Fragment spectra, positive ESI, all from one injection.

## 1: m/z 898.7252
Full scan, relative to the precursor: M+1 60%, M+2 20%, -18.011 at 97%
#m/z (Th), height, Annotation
86.097, 83, C5H12N+
112.149, 24, 
125.000, 28, 
144.911, 28, 
182.107, 22, 
184.073, 1000, C9H12O4+•
Which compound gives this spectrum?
Fragments are those of a phosphatidylcholine. Mass fits PC 44:2, C52H100NO8P, as [M+H]+. RT 197 s. Energy setting: 30.

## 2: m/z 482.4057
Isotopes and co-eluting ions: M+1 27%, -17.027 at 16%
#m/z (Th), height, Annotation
50.060, 119, 
57.071, 190, C4H9+
62.911, 121, 
71.086, 174, C5H11+
85.102, 234, C6H13+
89.061, 1000, 
133.077, 130, 
133.086, 688, 
177.113, 165, 
283.176, 187, 
467.904, 177, 
Best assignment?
C25H56NO7+; most likely C25H52O7 as [M+NH4]+. No structure assigned. Class: Organooxygen compounds. RT 204 s. Energy setting: 30.
Chance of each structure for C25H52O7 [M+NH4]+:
  CCCCCCCCCCCCCOCCOCCOCCOCCOCCOCCO 0.30
  CC(C)CCCCCCCCCCOCCOCCOCCOCCOCCOCCO 0.11
  other 0.59

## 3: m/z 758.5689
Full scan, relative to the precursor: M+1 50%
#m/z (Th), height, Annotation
60.082, 18, 
86.097, 50, C5H12N+
104.107, 21, 
125.000, 27, 
163.815, 15, 
184.074, 1000, C5H15NO4P+
233.257, 15, 
237.736, 18, 
515.358, 20, 
624.219, 23, 
What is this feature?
Fragments are those of a phosphatidylcholine. Mass fits PC 34:2, C42H80NO8P, as [M+H]+. Sum composition; the individual chains are not resolved. RT 196 s. Energy setting: 30.

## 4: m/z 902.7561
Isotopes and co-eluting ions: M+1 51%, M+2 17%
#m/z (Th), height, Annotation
86.097, 84, C5H12N+
141.084, 44, 
184.074, 1000, C5H15NO4P+
204.831, 49, 
319.068, 41, 
331.166, 45, 
673.774, 69, 
863.429, 56, 
Identity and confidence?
Level 3: PC 44:0 | C52H104NO8P | [M+H]+. RT 205 s. Energy setting: 30.

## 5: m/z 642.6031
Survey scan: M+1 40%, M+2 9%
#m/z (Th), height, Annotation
57.071, 536, C4H9+
71.086, 421, C5H11+
81.071, 268, C6H9+
83.086, 233, C6H11+
85.102, 374, C6H13+
87.977, 178, 
95.086, 483, C7H11+
97.102, 216, C7H13+
101.119, 194, 
109.102, 207, C8H13+
181.095, 198, 
216.779, 158, 
316.034, 189, 
341.306, 1000, C21H41O3+
369.336, 230, 
417.019, 209, 
607.566, 837, 
What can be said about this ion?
DG 18:0_18:0, C39H76O5, [M+NH4]+; diacylglycerol by its class-specific fragments. RT 198 s. Energy setting: 30.

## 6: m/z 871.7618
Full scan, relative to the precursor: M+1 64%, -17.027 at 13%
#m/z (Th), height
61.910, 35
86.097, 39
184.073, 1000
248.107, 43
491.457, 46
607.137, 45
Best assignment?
Lipid: SM 46:1;O2 (C51H103N2O6P, [M+H]+). RT 201 s. Energy setting: 30.

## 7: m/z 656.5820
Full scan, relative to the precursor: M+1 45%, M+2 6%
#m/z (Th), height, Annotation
55.055, 117, C4H7+
57.071, 587, C4H9+
67.055, 140, C5H7+
71.050, 185, C4H7O+
71.086, 722, C5H11+
80.973, 117, 
83.086, 236, C6H11+
85.102, 292, C6H13+
95.086, 556, C7H11+
109.102, 332, C8H13+
127.113, 148, C8H15O+
183.158, 111, 
183.174, 160, C12H23O+
252.268, 156, 
262.253, 538, 
264.268, 849, 
271.977, 122, 
275.912, 134, 
308.794, 136, 
383.318, 1000, C23H43O4+
411.349, 469, C25H47O4+
439.380, 660, C27H51O4+
467.409, 384, 
495.438, 211, 
551.501, 195, 
Which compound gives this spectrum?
triacylglycerol; TG 36:0; C39H74O6; [M+NH4]+. RT 196 s. Energy setting: 30.

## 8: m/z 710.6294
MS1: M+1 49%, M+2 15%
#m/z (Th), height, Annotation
57.071, 481, C4H9+
59.061, 188, 
67.055, 240, C5H7+
69.071, 165, C5H9+
71.087, 629, C5H11+
81.071, 395, C6H9+
83.086, 197, C6H11+
85.102, 238, C6H13+
88.113, 231, 
95.086, 541, C7H11+
99.081, 434, C6H11O+
109.102, 247, C8H13+
111.117, 170, C8H15+
123.117, 157, C9H15+
127.112, 144, C8H15O+
135.118, 174, C10H15+
239.234, 108, 
270.027, 108, 
411.348, 1000, C25H47O4+
415.415, 107, C26H55O3+
437.365, 843, C27H49O4+
439.377, 140, 
465.392, 295, 
493.420, 180, 
521.455, 198, 
549.485, 150, 
577.518, 261, 
670.316, 117, 
What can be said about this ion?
Composition C43H84NO6+; not identified further. Class: Glycerolipids. RT 201 s. Energy setting: 30.

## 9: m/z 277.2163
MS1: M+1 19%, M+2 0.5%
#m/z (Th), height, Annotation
67.055, 135, C5H7+
69.071, 81, C5H9+
71.086, 145, C5H11+
79.055, 151, C6H7+
81.071, 184, C6H9+
83.086, 73, C6H11+
91.055, 98, C7H7+
93.071, 342, C7H9+
95.050, 87, C6H7O+
95.086, 163, C7H11+
99.081, 79, C6H11O+
105.070, 61, C8H9+
107.086, 284, C8H11+
109.102, 98, C8H13+
112.896, 102, 
119.086, 63, C9H11+
121.102, 248, C9H13+
133.102, 68, C10H13+
135.117, 330, C10H15+
147.117, 89, C11H15+
149.133, 139, C11H17+
151.112, 160, C10H15O+
157.050, 118, 
161.133, 95, C12H17+
179.143, 130, 
241.194, 52, 
259.206, 71, C18H27O+
277.217, 1000, C18H29O2+ (precursor)
Best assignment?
Composition C18H29O2+; not identified further. RT 201 s. Energy setting: 30.

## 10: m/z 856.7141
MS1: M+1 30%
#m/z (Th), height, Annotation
79.972, 36, 
86.097, 68, C5H12N+
96.952, 32, 
125.000, 41, C2H6O4P+
137.094, 44, 
184.074, 1000, C5H15NO4P+
258.062, 43, 
457.851, 56, 
589.326, 46, 
Annotation?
Lipid: PC O-42:2 (C50H98NO7P, [M+H]+). RT 199 s. Energy setting: 30.

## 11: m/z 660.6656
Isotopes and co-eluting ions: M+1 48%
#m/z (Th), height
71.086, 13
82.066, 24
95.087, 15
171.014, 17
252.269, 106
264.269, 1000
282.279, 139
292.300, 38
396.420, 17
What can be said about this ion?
ceramide; Cer 18:1;O2/26:0; C44H87NO3; [M+H-H2O]+. RT 203 s. Energy setting: 30.

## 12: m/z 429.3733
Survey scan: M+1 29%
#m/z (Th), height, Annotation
52.971, 70, 
57.071, 124, C4H9+
163.112, 151, C11H15O+
165.091, 1000, C10H13O2+
205.123, 172, C13H17O2+
252.895, 94, 
257.187, 94, 
315.219, 105, 
322.072, 125, 
429.376, 236, C29H49O2+ (precursor)
Identity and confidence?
Composition C29H49O2+; not identified further. Class: Prenol lipids. RT 206 s. Energy setting: 30.
Chance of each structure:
  Cc1c(C)c2c(c(C)c1O)CCC(C)(C=CCC(C)CCCC(C)CCCC(C)C)O2 as [M+H]+ 0.25
  13-hydroxy-alpha-tocopherol, Cc1c(C)c2c(c(C)c1O)CCC(C)(CCCC(C)CCCC(C)CCCC(C)CO)O2 as [M+H-H2O]+ 0.05
  C=C(C)C(CCC(C)CCCC(C)C)CCC1(C)CCc2c(C)c(O)c(C)c(C)c2O1 as [M+H]+ 0.04
  Cc1c(C)c2c(c(C)c1O)CCC(C)(CCCC(C)CCCC(C)CCCC(C)(C)O)O2 as [M+H-H2O]+ 0.04
  other 0.62

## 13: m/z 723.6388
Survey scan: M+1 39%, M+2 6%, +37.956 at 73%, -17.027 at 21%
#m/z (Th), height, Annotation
59.061, 1000, C2H7N2+
60.082, 43, C3H10N+
74.097, 243, C4H12N+
88.113, 104, C5H14N+
102.128, 76, C6H16N+
233.242, 33, 
264.269, 174, 
279.772, 31, 
495.261, 36, 
550.347, 34, 
671.705, 34, 
686.203, 35, 
Identity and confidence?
Composition C47H83N2O3+; not identified further. This ion alone may not settle the call. RT 199 s. Energy setting: 30.

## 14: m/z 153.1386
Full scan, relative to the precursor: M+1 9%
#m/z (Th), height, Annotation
83.061, 12, C4H7N2+
93.071, 7, C7H9+
97.076, 9, C5H9N2+
110.084, 8, 
111.081, 14, 
123.092, 8, C7H11N2+
124.100, 30, 
153.139, 1000, C9H17N2+ (precursor)
Which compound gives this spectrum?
Composition C9H17N2+; not identified further. RT 198 s. Energy setting: 30.

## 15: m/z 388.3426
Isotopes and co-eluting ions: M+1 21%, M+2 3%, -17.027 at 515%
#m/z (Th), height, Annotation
57.071, 140, C4H9+
62.032, 107, 
65.003, 104, C4HO+
71.087, 136, C5H11+
101.060, 364, C5H9O2+
111.045, 274, C6H7O2+
129.055, 1000, C6H9O3+
147.065, 627, 
158.048, 118, 
213.226, 117, 
Which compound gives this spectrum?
Best structure, with high confidence: Di(2-ethylhexyl) adipate, CCCCC(CC)COC(=O)CCCCC(=O)OCC(CC)CCCC (C22H42O4, [M+NH4]+). Class: Fatty Acyls. RT 204 s. Energy setting: 30.
Chance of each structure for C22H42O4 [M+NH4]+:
  Di(2-ethylhexyl) adipate, CCCCC(CC)COC(=O)CCCCC(=O)OCC(CC)CCCC 0.92
  other 0.08

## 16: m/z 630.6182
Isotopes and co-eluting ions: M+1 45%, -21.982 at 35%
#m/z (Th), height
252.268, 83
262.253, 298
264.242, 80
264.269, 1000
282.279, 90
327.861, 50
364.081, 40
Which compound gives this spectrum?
[M+H-H2O]+ of Cer 18:1;O2/24:1, C42H81NO3 (rule-based lipid annotation). RT 197 s. Energy setting: 30.

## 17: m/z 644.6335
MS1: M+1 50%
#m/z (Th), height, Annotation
71.915, 202, 
127.165, 218, 
262.252, 887, 
264.269, 1000, 
278.285, 474, C19H36N+
435.112, 193, 
463.728, 269, 
Identity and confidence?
Fragments are those of a ceramide. Mass fits Cer 43:2;O2, C43H83NO3, as [M+H-H2O]+. RT 197 s. Energy setting: 30.

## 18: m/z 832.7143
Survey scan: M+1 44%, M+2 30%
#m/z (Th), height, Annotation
86.097, 53, C5H12N+
96.863, 17, 
104.108, 16, 
117.985, 19, 
125.000, 40, C2H6O4P+
167.189, 23, 
184.073, 1000, C5H15NO4P+
186.077, 22, 
387.651, 21, 
586.981, 20, 
What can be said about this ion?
Level 3: PC O-40:0 | C48H98NO7P | [M+H]+. RT 199 s. Energy setting: 30.

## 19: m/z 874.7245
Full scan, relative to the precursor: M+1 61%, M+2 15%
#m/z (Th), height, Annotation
86.097, 69, C5H12N+
125.000, 23, 
184.073, 1000, C5H15NO4P+
Which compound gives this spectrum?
C50H101NO8P+; most likely C50H100NO8P as [M+H]+. No structure assigned. Class: Glycerophospholipids. RT 200 s. Energy setting: 30.

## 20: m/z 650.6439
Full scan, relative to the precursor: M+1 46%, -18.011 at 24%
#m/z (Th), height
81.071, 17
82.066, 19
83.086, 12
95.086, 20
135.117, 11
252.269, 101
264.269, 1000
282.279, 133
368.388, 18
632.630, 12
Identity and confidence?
ceramide; Cer 18:1;O2/24:0; C42H83NO3; [M+H]+. RT 201 s. Energy setting: 30.

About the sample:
Species: Homo sapiens
Instrument: Thermo Q Exactive Orbitrap
Study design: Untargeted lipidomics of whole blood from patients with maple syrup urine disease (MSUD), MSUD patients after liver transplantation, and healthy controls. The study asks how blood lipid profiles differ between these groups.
Run details: material: whole blood; clinical group: healthy control; method: reversed-phase C18, positive mode; extract: methanol; sample source: Whole blood
Project: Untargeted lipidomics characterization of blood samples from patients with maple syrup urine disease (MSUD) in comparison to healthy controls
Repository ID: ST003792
